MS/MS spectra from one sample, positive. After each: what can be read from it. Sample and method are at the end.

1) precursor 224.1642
224.164 100 C13H22NO2+ (precursor)
203.022 10
179.072 8
178.086 11
165.054 11
144.093 8 C11H12+•
136.076 22 C8H10NO+ loss of C5H12O
132.102 32 C6H14NO2+ loss of C7H8
111.081 15 C7H11O+
91.055 59 C7H7+
Result: The ion is C13H22NO2+. Confidence 0.99. tR 63 s.

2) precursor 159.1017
146.961 19
141.091 46 C8H13O2+ loss of H2O
131.974 18
128.951 30
114.092 41
113.964 39
99.081 27 C6H11O+ loss of C2H4O2
99.044 30 C5H7O2+ loss of C3H8O
97.065 100 C6H9O+ loss of C2H6O2
81.070 20 C6H9+ loss of C2H6O3
Result: Likely formula C8H14O3 ([M+H]+, ion C8H15O3+). Confidence 0.97. tR 64 s.

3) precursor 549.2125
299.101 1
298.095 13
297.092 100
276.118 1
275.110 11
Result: Not annotated. tR 68 s.

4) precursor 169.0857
151.075 50 C9H11O2+ loss of H2O
141.055 49 C7H9O3+ loss of C2H4
133.065 43 C9H9O+ loss of 2 H2O
125.060 57 C7H9O2+ loss of C2H4O
124.076 39
123.081 74 C8H11O+ loss of CH2O2
111.044 39 C6H7O2+ loss of C3H6O
109.065 100 C7H9O+ loss of C2H4O2
95.086 35 C7H11+ loss of C2H2O3
81.070 49 C6H9+ loss of C3H4O3
Result: The ion is C9H13O3+. Confidence 1.00. tR 73 s.

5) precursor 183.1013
183.101 39 C10H15O3+ (precursor)
165.091 53 C10H13O2+ loss of H2O
137.096 35 C9H13O+ loss of CH2O2
131.974 26
125.060 64 C7H9O2+ loss of C3H6O
123.081 100 C8H11O+ loss of C2H4O2
113.964 51
99.044 38 C5H7O2+ loss of C5H8O
95.086 29 C7H11+ loss of C3H4O3
93.070 27 C7H9+ loss of C3H6O3
Result: The ion is C10H15O3+. Confidence 1.00. tR 82 s.

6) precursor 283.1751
240.152 3
239.149 33 C10H23O6+ loss of C2H4O
202.108 3
177.112 9
134.091 4
133.086 53
90.064 6
89.060 100 C4H9O2+
88.040 6
87.045 4
Result: Neutral formula C12H26O7 ([M+H]+); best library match Hexaethylene glycol, SMILES C(O)COCCOCCOCCOCCOCCO. Belongs to Organic oxygen compounds / Organooxygen compounds. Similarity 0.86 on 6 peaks. tR 84 s.

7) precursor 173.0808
173.081 59 C8H13O4+ (precursor)
155.070 33 C8H11O3+ loss of H2O
145.086 14 C7H13O3+ loss of CO
137.060 49 C8H9O2+ loss of 2 H2O
128.107 18
127.075 45 C7H11O2+ loss of CH2O2
111.044 36 C6H7O2+ loss of C2H6O2
109.065 47 C7H9O+ loss of CH2O2 + H2O
83.050 15 C5H7O+ loss of C3H6O3
81.070 100 C6H9+ loss of C2H4O4
Result: The ion is C8H13O4+. Confidence 0.97. tR 85 s.

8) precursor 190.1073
173.081 100 C8H13O4+ loss of NH3
167.977 42
155.070 35 C8H11O3+ loss of H2O + NH3
146.060 24
139.982 22
137.060 81 C8H9O2+ loss of 2 H2O + NH3
127.076 30 C7H11O2+ loss of CH5NO2
118.065 23
109.065 21 C7H9O+ loss of CH7NO3
81.071 37 C6H9+
Result: The ion is C8H16NO4+. Confidence 1.00. tR 87 s.

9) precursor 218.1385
194.944 9
184.105 14
183.102 100 C10H15O3+ loss of H2O + NH3
172.133 7 C9H18NO2+ loss of CH2O2
165.091 21 C10H13O2+ loss of 2 H2O + NH3
155.106 12 C9H15O2+ loss of CH5NO2
146.060 13
127.076 8 C7H11O2+ loss of C3H9NO2
99.044 29 C5H7O2+
87.045 9 C4H7O2+
Result: The ion is C10H20NO4+. Confidence 1.00. tR 87 s.

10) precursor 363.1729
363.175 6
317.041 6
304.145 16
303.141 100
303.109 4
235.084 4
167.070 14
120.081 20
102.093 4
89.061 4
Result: Unassigned. tR 90 s.

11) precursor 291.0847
267.058 7
207.065 11 C11H11O4+ loss of C4H4O2
179.070 5 C10H11O3+
165.055 17 C9H9O3+
161.062 6
147.044 18 C9H7O2+
140.042 10
139.039 100 C7H7O3+
124.047 5
123.044 56 C7H7O2+
Result: Level 2: epicatechin | C15H14O6 | [M+H]+ | Oc1cc(O)c2c(c1)OC(c1ccc(O)c(O)c1)C(O)C2 Ambiguous: 3`,4,4`,5,7-Pentahydroxyflavan (Oc1cc(O)c2c(c1)OC(c1ccc(O)c(O)c1)CC2O) fits too. Class: Phenylpropanoids and polyketides > Flavonoids. tR 91 s.

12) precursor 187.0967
169.086 19 C9H13O3+ loss of H2O
151.075 37 C9H11O2+ loss of 2 H2O
141.091 17 C8H13O2+ loss of CH2O2
124.084 12
123.081 100 C8H11O+ loss of CH2O2 + H2O
115.039 29 C5H7O3+ loss of C4H8O
105.070 12 C8H9+ loss of CH6O4
95.086 35 C7H11+ loss of C2H4O4
87.045 12 C4H7O2+
81.070 20 C6H9+
Result: The ion is C9H15O4+. Confidence 1.00. tR 91 s.

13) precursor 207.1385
207.138 39 C13H19O2+ (precursor)
191.033 24
151.075 18 C9H11O2+ loss of C4H8
149.096 55 C10H13O+ loss of C3H6O
149.060 20 C9H9O2+ loss of C4H10
127.112 29 C8H15O+ loss of C5H4O
121.065 17 C8H9O+ loss of C5H10O
116.071 27
107.086 18 C8H11+
91.055 100 C7H7+
Result: The ion is C13H19O2+. Confidence 0.98. tR 92 s.

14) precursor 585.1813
292.091 10
291.086 52 C15H15O6+
273.079 3
207.068 6
165.055 24 C9H9O3+
151.040 5
147.046 11
140.044 8
139.039 100 C7H7O3+
123.044 43 C7H7O2+
Result: The ion is C26H33O15+. Likely class: Flavonoids. Confidence 1.00. tR 92 s.

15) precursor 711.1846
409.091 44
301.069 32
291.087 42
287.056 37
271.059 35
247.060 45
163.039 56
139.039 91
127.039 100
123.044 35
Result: Unknown. tR 95 s.

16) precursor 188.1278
188.128 9 C9H18NO3+ (precursor)
149.023 7
144.102 56 C7H14NO2+ loss of C2H4O
143.126 9
142.123 100 C8H16NO+ loss of CH2O2
123.081 9 C8H11O+ loss of CH7NO2
115.112 11 C7H15O+ loss of C2H3NO2
115.039 13 C5H7O3+ loss of C4H11N
99.081 10 C6H11O+ loss of C3H7NO2
95.086 9 C7H11+ loss of C2H7NO3
Result: Likely formula C9H17NO3 ([M+H]+, ion C9H18NO3+). Confidence 0.90. tR 97 s.

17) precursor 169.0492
169.049 59 C8H9O4+ (precursor)
151.075 20
141.055 100 C7H9O3+ loss of CO
126.031 19 C6H6O3+•
123.081 34
111.044 24 C6H7O2+ loss of C2H2O2
109.065 43
109.029 35 C6H5O2+ loss of C2H4O2
95.086 23
81.070 19 C6H9+ loss of C2O4
Result: Likely formula C8H8O4 ([M+H]+, ion C8H9O4+). Confidence 0.95. tR 99 s.
Structure candidates for C8H8O4 [M+H]+, most likely first: 2,6-Dimethoxyquinone, COC1=CC(=O)C=C(OC)C1=O: 0.18; 2,5-Dimethoxy-1,4-benzoquinone, COC1=CC(=O)C(OC)=CC1=O: 0.14; 4,5-dimethoxycyclohexa-3,5-diene-1,2-dione, COC1=CC(=O)C(=O)C=C1OC: 0.05; 3,5-dimethoxycyclohexa-3,5-diene-1,2-dione, COC1=CC(=O)C(=O)C(OC)=C1: 0.04; none of these: 0.59

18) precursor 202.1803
202.180 100 C11H24NO2+ (precursor)
167.070 24
146.119 16
142.086 14
139.075 51
123.117 58 C9H15+ loss of C2H9NO2
111.081 17 C7H11O+ loss of C4H13NO
102.092 21
95.086 18 C7H11+
81.070 31 C6H9+
Result: The ion is C11H24NO2+. Confidence 1.00. tR 99 s.

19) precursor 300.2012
284.178 10
283.175 53 C12H27O7+ loss of NH3
239.149 3
195.123 4 C8H19O5+
177.112 19
134.089 6
133.086 60
90.064 5
89.060 100 C4H9O2+
87.045 3
Result: C12H26O7, seen as [M+NH4]+; assigned to Hexaethylene glycol, OCCOCCOCCOCCOCCOCCO. Likely class: Organooxygen compounds. Confidence 0.94. tR 100 s.
Structure candidates for C12H26O7 [M+NH4]+, most likely first: Hexaethylene glycol, OCCOCCOCCOCCOCCOCCO: 0.94; none of these: 0.06

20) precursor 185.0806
185.081 41 C9H13O4+ (precursor)
170.057 9
167.070 4
154.062 28 C8H10O3+•
153.055 100 C8H9O3+ loss of CH4O
139.075 10
139.039 5 C7H7O3+ loss of C2H6O
126.063 4
125.060 40 C7H9O2+ loss of C2H4O2
110.036 6
Result: Level 2: 3,4,5-Trimethoxyphenol | C9H12O4 | [M+H]+ | COc1cc(O)cc(OC)c1OC. (Phenols). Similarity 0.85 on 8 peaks. tR 100 s.

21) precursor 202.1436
202.144 8 C10H20NO3+ (precursor)
167.070 7
157.142 12
156.138 100 C9H18NO+ loss of CH2O2
141.110 5
140.107 9 C8H14NO+ loss of C2H6O2
139.075 21 C8H11O2+ loss of C2H9NO
123.117 5 C9H15+ loss of CH5NO3
111.081 5 C7H11O+ loss of C3H9NO2
95.086 9 C7H11+
Result: Likely formula C10H19NO3 ([M+H]+, ion C10H20NO3+). Likely class: Carboxylic acids and derivatives. Confidence 0.85. tR 105 s.

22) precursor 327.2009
327.201 7 C14H31O8+ (precursor)
283.175 3
239.149 2
177.112 12
134.089 4
133.086 56
107.071 1
90.063 5
89.060 100 C4H9O2+
87.045 3
Result: The ion is C14H31O8+. Likely class: Organooxygen compounds. Confidence 1.00. tR 108 s.

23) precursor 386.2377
386.238 20 C16H36NO9+ (precursor)
342.183 15
341.180 66 C14H29O9+ loss of C2H7N
177.112 20
147.065 17 C6H11O4+
133.086 76
131.070 18 C6H11O3+
103.039 100 C4H7O3+
89.060 84 C4H9O2+
87.045 38 C4H7O2+
Result: Likely formula C16H32O9 ([M+NH4]+, ion C16H36NO9+). Confidence 0.97. tR 108 s.
Structure candidates for C16H32O9 [M+NH4]+, most likely first: CCOC(=O)COCCOCCOCCOCCOCCOCCO: 0.14; none of these: 0.86

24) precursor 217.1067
217.107 46 C10H17O5+ (precursor)
161.081 23 C7H13O4+ loss of C3H4O
158.117 12
153.091 5 C9H13O2+ loss of CH2O2 + H2O
144.072 7
143.070 100 C7H11O3+ loss of C3H6O2
125.060 15 C7H9O2+ loss of C3H8O3
115.076 8 C6H11O2+
97.065 19 C6H9O+
79.055 11 C6H7+
Result: Best ion formula, uncertain: C10H17O5+. Confidence 0.82. tR 108 s.

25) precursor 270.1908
254.168 11
253.164 69 C11H25O6+ loss of NH3
177.112 8
147.102 28 C7H15O3+
133.086 44
123.117 15 C9H15+
104.079 6
103.076 100 C5H11O2+
89.060 69 C4H9O2+
81.070 7 C6H9+
Result: C11H24O6, seen as [M+NH4]+; assigned to 2,5,8,11,14-Pentaoxahexadecan-16-ol, COCCOCCOCCOCCOCCO. Likely class: Organooxygen compounds. Confidence 0.92. tR 109 s.
Structure candidates for C11H24O6 [M+NH4]+, most likely first: 2,5,8,11,14-Pentaoxahexadecan-16-ol, COCCOCCOCCOCCOCCO: 0.92; none of these: 0.08

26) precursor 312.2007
211.076 11
145.049 39 C6H9O4+
133.086 21
131.072 11
103.076 13 C5H11O2+
103.039 30 C4H7O3+
101.060 100 C5H9O2+
99.044 15 C5H7O2+
89.060 40 C4H9O2+
87.045 21 C4H7O2+
Result: Likely formula C13H26O7 ([M+NH4]+, ion C13H30NO7+). Confidence 0.93. tR 109 s.
Structure candidates for C13H26O7 [M+NH4]+, most likely first: CCOC(=O)CCOCCOCCOCCOCCO: 0.48; none of these: 0.52

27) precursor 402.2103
402.212 48 C19H32NO8+ (precursor)
203.111 13
202.107 100 C9H16NO4+
162.076 6 C6H12NO4+
145.049 20 C6H9O4+
123.117 26 C9H15+
103.039 5 C4H7O3+
89.060 6 C4H9O2+
87.045 8 C4H7O2+
81.070 7 C6H9+
Result: Likely formula C19H31NO8 ([M+H]+, ion C19H32NO8+). Likely class: Carboxylic acids and derivatives. Confidence 0.96. tR 110 s.
Structure candidates for C19H31NO8 [M+H]+, most likely first: CC1(C)CC(OC(=O)CCC(=O)O)CC(C)(C)N1CCOC(=O)CCC(=O)O (in silico): 0.22; none of these: 0.78

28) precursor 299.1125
263.091 18 C14H15O5+ loss of 2 H2O
251.091 42 C13H15O5+ loss of CH4O2
235.096 20 C13H15O4+ loss of CH2O2 + H2O
223.096 19 C12H15O4+ loss of C2H4O3
209.081 46 C11H13O4+ loss of C3H6O3
197.081 25 C10H13O4+
194.057 100 C10H10O4+•
192.078 29 C11H12O3+•
133.086 21
89.060 34 C4H9O2+
Result: Likely formula C14H18O7 ([M+H]+, ion C14H19O7+). Confidence 0.82. tR 110 s.

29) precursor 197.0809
197.081 37 C10H13O4+ (precursor)
182.057 66 C9H10O4+•
181.086 27
179.070 40 C10H11O3+ loss of H2O
163.075 14
151.039 100 C8H7O3+ loss of C2H6O
143.070 11 C7H11O3+ loss of C3H2O
135.080 18 C9H11O+ loss of CH2O3
125.060 33 C7H9O2+ loss of C3H4O2
95.050 28 C6H7O+
Result: The ion is C10H13O4+. Confidence 1.00. tR 111 s.

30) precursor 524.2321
281.102 7 C14H17O6+
227.091 7 C11H15O5+
209.081 9 C11H13O4+
196.105 14
195.101 100 C11H15O3+
185.081 47 C9H13O4+
167.070 9 C9H11O3+
163.075 8 C10H11O2+
153.055 7 C8H9O3+
115.039 6 C5H7O3+
Result: Likely formula C22H34O13 ([M+NH4]+, ion C22H38NO13+). Confidence 1.00. tR 112 s.

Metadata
Listed for the study as a whole: Homo sapiens, environmental samples
Instrument: Orbitrap (Q-Exactive)
Preparation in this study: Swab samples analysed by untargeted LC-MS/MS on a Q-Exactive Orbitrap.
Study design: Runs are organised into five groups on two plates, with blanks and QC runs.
This injection: material: swab
Accession: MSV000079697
